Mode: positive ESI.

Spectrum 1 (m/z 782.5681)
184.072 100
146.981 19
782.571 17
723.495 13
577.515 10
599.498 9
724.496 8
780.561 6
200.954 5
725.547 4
Composition C42H82NNaO8P+; not identified further. Confidence 0.97. Elutes at 496 s.
Assigned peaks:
  m/z 782.571 C42H82NNaO8P+ precursor
  m/z 723.495 C39H73NaO8P+ (loss of C3H9N)
  m/z 599.498 C37H68NaO4+
  m/z 146.981 C2H5NaO4P+

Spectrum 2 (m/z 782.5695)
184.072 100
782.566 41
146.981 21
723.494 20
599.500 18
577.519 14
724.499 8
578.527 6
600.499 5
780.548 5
Composition C42H82NNaO8P+; not identified further. Class: Glycerophospholipids. Confidence 0.97. Elutes at 520 s.
Assigned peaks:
  m/z 782.566 C42H82NNaO8P+ precursor
  m/z 723.494 C39H73NaO8P+ (loss of C3H9N)
  m/z 577.519 C37H69O4+
  m/z 146.981 C2H5NaO4P+

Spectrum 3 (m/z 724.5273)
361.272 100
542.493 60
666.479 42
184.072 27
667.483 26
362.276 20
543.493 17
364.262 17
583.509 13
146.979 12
Composition C41H75NO7P+; not identified further. Confidence 0.99. Elutes at 520 s.
Assigned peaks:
  m/z 583.509 C39H67O3+
  m/z 543.493 C40H63+
  m/z 542.493 C36H64NO2+
  m/z 361.272 C23H37O3+
  m/z 184.072 C5H15NO4P+

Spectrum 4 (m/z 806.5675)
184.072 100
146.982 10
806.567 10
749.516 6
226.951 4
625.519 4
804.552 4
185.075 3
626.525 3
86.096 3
C46H81NO8P+; most likely C46H80NO8P as [M+H]+. No structure assigned. Confidence 0.92. Elutes at 542 s.
Assigned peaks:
  m/z 806.567 C46H81NO8P+ precursor
  m/z 184.072 C5H15NO4P+

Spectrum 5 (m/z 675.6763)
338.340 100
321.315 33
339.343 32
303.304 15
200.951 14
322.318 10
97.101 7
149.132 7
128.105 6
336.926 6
Composition C44H87N2O2+; not identified further. Confidence 0.99. Elutes at 554 s.
Assigned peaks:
  m/z 338.340 C22H44NO+
  m/z 321.315 C22H41O+
  m/z 303.304 C22H39+
  m/z 149.132 C11H17+
  m/z 97.101 C7H13+

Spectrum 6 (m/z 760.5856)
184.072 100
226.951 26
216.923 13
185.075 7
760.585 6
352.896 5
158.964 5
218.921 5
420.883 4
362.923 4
phosphatidylcholine; PC 34:1; C42H82NO8P; [M+H]+. Elutes at 594 s.
Assigned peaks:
  m/z 760.585 C42H83NO8P+ precursor
  m/z 184.072 C5H15NO4P+

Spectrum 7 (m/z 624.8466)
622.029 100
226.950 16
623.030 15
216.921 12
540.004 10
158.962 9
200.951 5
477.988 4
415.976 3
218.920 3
No confident match or formula. Elutes at 609 s.

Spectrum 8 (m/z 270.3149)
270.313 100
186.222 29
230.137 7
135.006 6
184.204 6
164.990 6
Composition C18H40N+; not identified further. Class: Organonitrogen compounds. Confidence 0.98. Elutes at 722 s.
Assigned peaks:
  m/z 270.313 C18H40N+ precursor
  m/z 186.222 C12H28N+ (loss of C6H12)

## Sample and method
Mass spectrometer: maXis
Study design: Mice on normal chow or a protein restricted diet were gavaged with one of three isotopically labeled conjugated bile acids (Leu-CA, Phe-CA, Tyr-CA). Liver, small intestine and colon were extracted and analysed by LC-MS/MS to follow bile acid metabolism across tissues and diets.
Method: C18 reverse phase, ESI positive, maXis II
Run type: blank
Data set: Isotopically Labeled Bile Acid Gavage Experiment
Keywords: bile acids, stable isotope labeling
Repository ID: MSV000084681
